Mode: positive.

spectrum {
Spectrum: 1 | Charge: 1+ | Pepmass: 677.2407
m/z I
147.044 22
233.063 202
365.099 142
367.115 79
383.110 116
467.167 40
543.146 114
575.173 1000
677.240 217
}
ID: Likely formula C31H42O15 ([M+Na]+, ion C31H42NaO15+). RT = 341 s.
Fragment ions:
- 677.240 precursor
- 575.173 C26H32NaO13+
- 543.146 C25H28NaO12+
- 383.110 C19H20NaO7+
- 367.115 C19H20NaO6+
- 365.099 C19H18NaO6+
- 233.063 C7H14NaO7+

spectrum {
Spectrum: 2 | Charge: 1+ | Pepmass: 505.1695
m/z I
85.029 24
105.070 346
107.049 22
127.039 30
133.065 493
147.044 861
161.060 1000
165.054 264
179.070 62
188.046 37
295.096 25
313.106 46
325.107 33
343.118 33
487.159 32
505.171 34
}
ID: Composition C25H29O11+; not identified further. RT = 336 s.
Fragment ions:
- 505.171 precursor
- 313.106 C18H17O5+
- 165.054 C9H9O3+
- 147.044 C9H7O2+
- 133.065 C9H9O+
- 105.070 C8H9+

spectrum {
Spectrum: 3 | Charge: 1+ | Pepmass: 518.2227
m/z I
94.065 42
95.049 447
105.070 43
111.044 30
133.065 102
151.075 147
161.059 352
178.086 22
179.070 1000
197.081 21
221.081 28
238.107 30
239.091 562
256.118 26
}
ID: Composition C23H36NO12+; not identified further. RT = 337 s.
Fragment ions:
- 239.091 C12H15O5+
- 151.075 C9H11O2+
- 133.065 C9H9O+
- 105.070 C8H9+
- 95.049 C6H7O+

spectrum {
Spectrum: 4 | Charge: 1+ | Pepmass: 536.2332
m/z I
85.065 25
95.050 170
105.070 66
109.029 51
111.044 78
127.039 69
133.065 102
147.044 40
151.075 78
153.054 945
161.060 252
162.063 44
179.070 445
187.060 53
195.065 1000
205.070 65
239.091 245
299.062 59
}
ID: Likely formula C23H34O13 ([M+NH4]+, ion C23H38NO13+). RT = 344 s.
Fragment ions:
- 299.062 C9H15O11+
- 239.091 C12H15O5+
- 205.070 C8H13O6+
- 195.065 C10H11O4+
- 187.060 C8H11O5+
- 153.054 C8H9O3+
- 151.075 C9H11O2+
- 133.065 C9H9O+
- 127.039 C6H7O3+
- 111.044 C6H7O2+
- 109.029 C6H5O2+
- 105.070 C8H9+
- 95.050 C6H7O+

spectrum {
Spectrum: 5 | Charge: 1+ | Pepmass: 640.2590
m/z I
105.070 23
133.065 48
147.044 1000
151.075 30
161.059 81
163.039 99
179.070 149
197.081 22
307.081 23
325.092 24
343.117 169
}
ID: Likely formula C30H38O14 ([M+NH4]+, ion C30H42NO14+). RT = 341 s.
Fragment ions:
- 343.117 C19H19O6+
- 163.039 C9H7O3+
- 147.044 C9H7O2+
- 133.065 C9H9O+

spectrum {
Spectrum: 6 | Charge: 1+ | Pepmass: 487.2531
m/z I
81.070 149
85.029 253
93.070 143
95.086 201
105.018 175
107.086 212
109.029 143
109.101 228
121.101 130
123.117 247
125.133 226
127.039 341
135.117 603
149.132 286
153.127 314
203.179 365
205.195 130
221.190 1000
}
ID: Composition C24H39O10+; not identified further. RT = 331 s.
Fragment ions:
- 221.190 C15H25O+
- 205.195 C15H25+
- 203.179 C15H23+
- 153.127 C10H17O+
- 149.132 C11H17+
- 135.117 C10H15+
- 127.039 C6H7O3+
- 125.133 C9H17+
- 123.117 C9H15+
- 121.101 C9H13+
- 109.101 C8H13+
- 109.029 C6H5O2+
- 107.086 C8H11+
- 105.018 C3H5O4+
- 95.086 C7H11+
- 93.070 C7H9+
- 85.029 C4H5O2+
- 81.070 C6H9+

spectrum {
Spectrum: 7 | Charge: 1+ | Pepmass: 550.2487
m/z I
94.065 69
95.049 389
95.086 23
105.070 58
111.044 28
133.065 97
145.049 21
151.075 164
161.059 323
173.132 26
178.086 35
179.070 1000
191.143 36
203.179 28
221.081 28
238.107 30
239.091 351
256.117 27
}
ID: Composition C24H40NO13+; not identified further. RT = 333 s.
Fragment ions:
- 239.091 C12H15O5+
- 151.075 C9H11O2+
- 133.065 C9H9O+
- 105.070 C8H9+
- 95.049 C6H7O+

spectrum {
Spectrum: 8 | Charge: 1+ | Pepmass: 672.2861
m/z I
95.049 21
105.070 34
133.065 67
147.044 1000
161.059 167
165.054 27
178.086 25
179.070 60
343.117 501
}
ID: Likely formula C31H42O15 ([M+NH4]+, ion C31H46NO15+). Another ion of the same compound would help confirm this. RT = 341 s.
Fragment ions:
- 343.117 C19H19O6+
- 147.044 C9H7O2+
- 133.065 C9H9O+

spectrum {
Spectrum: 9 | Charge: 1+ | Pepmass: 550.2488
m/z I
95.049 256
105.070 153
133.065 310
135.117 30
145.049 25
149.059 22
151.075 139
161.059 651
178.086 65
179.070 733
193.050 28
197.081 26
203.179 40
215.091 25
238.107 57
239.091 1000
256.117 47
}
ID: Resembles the [M+NH4]+ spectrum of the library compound (CC(=O)OCC1(O)C(O)CC2C(COC3OC(CO)C(O)C(O)C3O)=COC(OC(=O)CC(C)C)C21, m/z 538.2494); the precursor differs by +C. (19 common, 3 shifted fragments) So [M+NH4]+ of C24H36O13. The scaffold is a hypothesis. RT = 338 s.
Fragment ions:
- 239.091 C12H15O5+
- 215.091 C10H15O5+
- 197.081 C10H13O4+
- 178.086 C10H12NO2+
- 151.075 C9H11O2+
- 149.059 C9H9O2+
- 133.065 C9H9O+
- 105.070 C8H9+
- 95.049 C6H7O+

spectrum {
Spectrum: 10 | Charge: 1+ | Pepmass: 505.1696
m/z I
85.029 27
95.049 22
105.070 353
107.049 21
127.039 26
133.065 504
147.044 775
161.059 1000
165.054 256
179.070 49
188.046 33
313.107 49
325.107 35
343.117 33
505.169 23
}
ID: Composition C25H29O11+; not identified further. RT = 334 s.
Fragment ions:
- 505.169 precursor
- 313.107 C18H17O5+
- 165.054 C9H9O3+
- 147.044 C9H7O2+
- 133.065 C9H9O+
- 105.070 C8H9+

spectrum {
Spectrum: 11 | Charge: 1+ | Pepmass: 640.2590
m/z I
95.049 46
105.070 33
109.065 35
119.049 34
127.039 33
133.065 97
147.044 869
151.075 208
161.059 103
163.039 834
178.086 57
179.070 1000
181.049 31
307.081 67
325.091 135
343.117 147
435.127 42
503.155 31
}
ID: Likely formula C30H38O14 ([M+NH4]+, ion C30H42NO14+). Likely class: Prenol lipids. RT = 339 s.
Fragment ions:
- 343.117 C19H19O6+
- 325.091 C15H17O8+
- 307.081 C15H15O7+
- 178.086 C10H12NO2+
- 163.039 C9H7O3+
- 151.075 C9H11O2+
- 147.044 C9H7O2+
- 133.065 C9H9O+
- 95.049 C6H7O+

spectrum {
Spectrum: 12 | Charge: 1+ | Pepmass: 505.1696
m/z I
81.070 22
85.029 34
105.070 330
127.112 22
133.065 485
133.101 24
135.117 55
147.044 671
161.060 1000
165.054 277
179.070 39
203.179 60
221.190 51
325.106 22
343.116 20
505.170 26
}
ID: Composition C25H29O11+; not identified further. RT = 331 s.
Fragment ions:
- 505.170 precursor
- 203.179 C15H23+
- 165.054 C9H9O3+
- 147.044 C9H7O2+
- 135.117 C10H15+
- 133.065 C9H9O+
- 105.070 C8H9+

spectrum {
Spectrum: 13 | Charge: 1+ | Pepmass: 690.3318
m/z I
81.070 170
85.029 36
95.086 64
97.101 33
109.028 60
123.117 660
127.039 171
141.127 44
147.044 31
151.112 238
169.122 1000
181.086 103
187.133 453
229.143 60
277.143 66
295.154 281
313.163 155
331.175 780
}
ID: Likely formula C32H48O15 ([M+NH4]+, ion C32H52NO15+). Likely class: Saccharolipids. RT = 336 s.
Fragment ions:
- 331.175 C16H27O7+
- 295.154 C16H23O5+
- 277.143 C16H21O4+
- 229.143 C12H21O4+
- 187.133 C10H19O3+
- 181.086 C10H13O3+
- 169.122 C10H17O2+
- 151.112 C10H15O+
- 141.127 C9H17O+
- 127.039 C6H7O3+
- 123.117 C9H15+
- 109.028 C6H5O2+
- 95.086 C7H11+
- 81.070 C6H9+

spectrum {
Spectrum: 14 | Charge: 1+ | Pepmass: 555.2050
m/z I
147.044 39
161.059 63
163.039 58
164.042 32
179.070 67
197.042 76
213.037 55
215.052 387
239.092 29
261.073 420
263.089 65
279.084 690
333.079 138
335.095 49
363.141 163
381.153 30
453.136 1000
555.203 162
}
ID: Level 3: related to the [M+Na]+ ion of a known compound, CC(=O)OCC1(O)C(O)CC2C(COC3OC(CO)C(O)C(O)C3O)=COC(OC(=O)CC(C)C)C21, with +C (+12.0000 Da). 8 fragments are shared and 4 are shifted. Ion C24H36NaO13+, neutral C24H36O13. The link is tentative. RT = 338 s.
Fragment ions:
- 555.203 precursor
- 453.136 C19H26NaO11+
- 363.141 C17H24NaO7+
- 279.084 C12H16NaO6+
- 263.089 C12H16NaO5+
- 261.073 C12H14NaO5+
- 239.092 C12H15O5+
- 215.052 C7H12NaO6+
- 213.037 C7H10NaO6+

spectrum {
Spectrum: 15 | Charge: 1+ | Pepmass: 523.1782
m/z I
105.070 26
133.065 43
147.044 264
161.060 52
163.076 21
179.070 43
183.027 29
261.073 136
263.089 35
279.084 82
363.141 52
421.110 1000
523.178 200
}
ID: Likely formula C23H32O12 ([M+Na]+, ion C23H32NaO12+). RT = 337 s.
Fragment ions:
- 523.178 precursor
- 421.110 C18H22NaO10+
- 363.141 C17H24NaO7+
- 279.084 C12H16NaO6+
- 261.073 C12H14NaO5+
- 147.044 C9H7O2+
- 133.065 C9H9O+

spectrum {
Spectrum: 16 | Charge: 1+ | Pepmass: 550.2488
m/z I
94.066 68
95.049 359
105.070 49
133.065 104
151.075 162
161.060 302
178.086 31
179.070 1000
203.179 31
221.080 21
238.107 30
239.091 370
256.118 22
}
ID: Composition C24H40NO13+; not identified further. RT = 334 s.
Fragment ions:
- 239.091 C12H15O5+
- 151.075 C9H11O2+
- 133.065 C9H9O+
- 105.070 C8H9+
- 95.049 C6H7O+

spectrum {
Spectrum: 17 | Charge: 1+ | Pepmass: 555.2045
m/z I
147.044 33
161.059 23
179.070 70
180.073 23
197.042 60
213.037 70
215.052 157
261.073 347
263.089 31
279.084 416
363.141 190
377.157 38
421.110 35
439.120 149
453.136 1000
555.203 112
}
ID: Level 3: related to the [M+Na]+ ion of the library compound, CC(=O)OCC1(O)C(O)CC2C(COC3OC(CO)C(O)C(O)C3O)=COC(OC(=O)CC(C)C)C21, with +C (+12.0000 Da). 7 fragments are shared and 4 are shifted. Likely C24H36O13, observed as [M+Na]+. Treat the relationship as a lead only. RT = 333 s.
Fragment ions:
- 555.203 precursor
- 453.136 C19H26NaO11+
- 363.141 C17H24NaO7+
- 279.084 C12H16NaO6+
- 263.089 C12H16NaO5+
- 261.073 C12H14NaO5+
- 215.052 C7H12NaO6+
- 213.037 C7H10NaO6+

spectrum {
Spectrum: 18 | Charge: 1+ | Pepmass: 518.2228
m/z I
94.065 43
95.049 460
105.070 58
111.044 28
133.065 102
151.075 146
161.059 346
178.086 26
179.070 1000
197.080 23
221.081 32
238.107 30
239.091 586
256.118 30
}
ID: Composition C23H36NO12+; not identified further. Likely class: Prenol lipids. RT = 341 s.
Fragment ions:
- 239.091 C12H15O5+
- 151.075 C9H11O2+
- 133.065 C9H9O+
- 105.070 C8H9+
- 95.049 C6H7O+

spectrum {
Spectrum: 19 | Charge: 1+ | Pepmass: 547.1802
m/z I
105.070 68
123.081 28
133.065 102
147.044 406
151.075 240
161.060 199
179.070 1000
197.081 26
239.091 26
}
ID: Composition C27H31O12+; not identified further. RT = 334 s.
Fragment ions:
- 151.075 C9H11O2+
- 147.044 C9H7O2+
- 133.065 C9H9O+
- 105.070 C8H9+

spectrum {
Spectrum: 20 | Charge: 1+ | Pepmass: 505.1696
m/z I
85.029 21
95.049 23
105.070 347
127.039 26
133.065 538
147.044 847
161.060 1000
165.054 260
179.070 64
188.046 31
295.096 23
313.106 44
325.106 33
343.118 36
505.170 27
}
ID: Composition C25H29O11+; not identified further. RT = 335 s.
Fragment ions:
- 505.170 precursor
- 165.054 C9H9O3+
- 147.044 C9H7O2+
- 133.065 C9H9O+
- 105.070 C8H9+

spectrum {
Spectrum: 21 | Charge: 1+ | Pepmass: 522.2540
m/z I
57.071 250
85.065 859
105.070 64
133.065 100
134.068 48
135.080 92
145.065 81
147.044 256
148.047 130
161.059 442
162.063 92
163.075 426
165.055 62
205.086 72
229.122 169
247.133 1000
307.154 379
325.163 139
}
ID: Likely formula C23H36O12 ([M+NH4]+, ion C23H40NO12+). RT = 333 s.
Fragment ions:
- 247.133 C15H19O3+
- 229.122 C15H17O2+
- 205.086 C12H13O3+
- 165.055 C9H9O3+
- 163.075 C10H11O2+
- 147.044 C9H7O2+
- 145.065 C10H9O+
- 135.080 C9H11O+
- 133.065 C9H9O+
- 105.070 C8H9+
- 85.065 C5H9O+
- 57.071 C4H9+

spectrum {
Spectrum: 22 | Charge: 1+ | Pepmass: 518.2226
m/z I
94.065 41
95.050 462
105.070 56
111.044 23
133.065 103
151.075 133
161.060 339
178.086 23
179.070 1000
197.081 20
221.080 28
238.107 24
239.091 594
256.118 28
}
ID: Composition C23H36NO12+; not identified further. RT = 344 s.
Fragment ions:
- 239.091 C12H15O5+
- 151.075 C9H11O2+
- 133.065 C9H9O+
- 105.070 C8H9+
- 95.050 C6H7O+

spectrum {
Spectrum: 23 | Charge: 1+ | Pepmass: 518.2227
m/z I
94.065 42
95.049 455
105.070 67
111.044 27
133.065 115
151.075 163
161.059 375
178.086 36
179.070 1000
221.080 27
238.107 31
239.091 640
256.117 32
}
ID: Composition C23H36NO12+; not identified further. RT = 340 s.
Fragment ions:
- 239.091 C12H15O5+
- 151.075 C9H11O2+
- 133.065 C9H9O+
- 105.070 C8H9+
- 95.049 C6H7O+

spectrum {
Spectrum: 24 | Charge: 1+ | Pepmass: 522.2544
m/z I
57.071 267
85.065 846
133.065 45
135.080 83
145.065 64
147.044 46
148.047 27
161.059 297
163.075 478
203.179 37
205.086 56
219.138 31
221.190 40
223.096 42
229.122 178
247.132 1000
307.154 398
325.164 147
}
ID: Likely formula C23H36O12 ([M+NH4]+, ion C23H40NO12+). RT = 332 s.
Fragment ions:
- 325.164 C17H25O6+
- 247.132 C15H19O3+
- 229.122 C15H17O2+
- 223.096 C12H15O4+
- 205.086 C12H13O3+
- 163.075 C10H11O2+
- 147.044 C9H7O2+
- 145.065 C10H9O+
- 135.080 C9H11O+
- 133.065 C9H9O+
- 85.065 C5H9O+
- 57.071 C4H9+

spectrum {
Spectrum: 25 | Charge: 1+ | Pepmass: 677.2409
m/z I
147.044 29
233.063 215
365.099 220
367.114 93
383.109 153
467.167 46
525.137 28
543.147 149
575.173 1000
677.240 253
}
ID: Likely formula C31H42O15 ([M+Na]+, ion C31H42NaO15+). RT = 340 s.
Fragment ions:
- 677.240 precursor
- 575.173 C26H32NaO13+
- 543.147 C25H28NaO12+
- 467.167 C24H28NaO8+
- 383.109 C19H20NaO7+
- 367.114 C19H20NaO6+
- 365.099 C19H18NaO6+
- 233.063 C7H14NaO7+

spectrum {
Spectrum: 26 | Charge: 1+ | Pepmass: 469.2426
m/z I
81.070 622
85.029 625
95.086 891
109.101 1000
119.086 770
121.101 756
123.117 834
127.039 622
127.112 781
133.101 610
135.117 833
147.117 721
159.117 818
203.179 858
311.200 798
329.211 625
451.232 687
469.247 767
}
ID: Unassigned. RT = 331 s

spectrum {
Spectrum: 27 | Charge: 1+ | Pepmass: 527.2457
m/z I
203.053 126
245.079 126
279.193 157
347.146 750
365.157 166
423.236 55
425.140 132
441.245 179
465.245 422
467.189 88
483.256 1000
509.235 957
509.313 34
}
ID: Composition C24H40NaO11+; not identified further. RT = 332 s.
Fragment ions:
- 509.235 C24H38NaO10+ (loss of H2O)
- 483.256 C23H40NaO9+ (loss of CO2)
- 467.189 C21H32NaO10+ (loss of C3H8O)
- 465.245 C23H38NaO8+ (loss of CH2O3)
- 441.245 C21H38NaO8+ (loss of C3H2O3)
- 423.236 C21H36NaO7+
- 365.157 C17H26NaO7+
- 347.146 C17H24NaO6+
- 279.193 C15H28NaO3+
- 245.079 C12H14NaO4+
- 203.053 C6H12NaO6+

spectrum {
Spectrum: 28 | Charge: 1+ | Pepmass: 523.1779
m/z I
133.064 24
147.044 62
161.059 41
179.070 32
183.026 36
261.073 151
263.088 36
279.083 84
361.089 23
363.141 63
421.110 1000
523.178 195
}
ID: Likely formula C23H32O12 ([M+Na]+, ion C23H32NaO12+). RT = 340 s.
Fragment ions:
- 523.178 precursor
- 421.110 C18H22NaO10+
- 363.141 C17H24NaO7+
- 279.083 C12H16NaO6+
- 261.073 C12H14NaO5+
- 147.044 C9H7O2+

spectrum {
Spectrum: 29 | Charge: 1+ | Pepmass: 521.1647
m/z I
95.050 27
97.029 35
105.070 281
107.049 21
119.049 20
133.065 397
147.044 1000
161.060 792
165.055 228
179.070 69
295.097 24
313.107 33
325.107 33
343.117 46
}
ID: Composition C25H29O12+; not identified further. RT = 334 s.
Fragment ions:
- 343.117 C19H19O6+
- 165.055 C9H9O3+
- 147.044 C9H7O2+
- 133.065 C9H9O+
- 105.070 C8H9+

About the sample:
Organism or sample type: Viburnum dentatum
MS platform: Orbitrap Fusion
Study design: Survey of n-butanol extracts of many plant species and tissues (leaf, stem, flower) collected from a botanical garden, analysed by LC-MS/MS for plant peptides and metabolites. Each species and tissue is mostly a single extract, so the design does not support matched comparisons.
Setting: botanical garden, adult live plants
Material: leaf
Study: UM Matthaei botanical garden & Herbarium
Keywords: Plant peptides
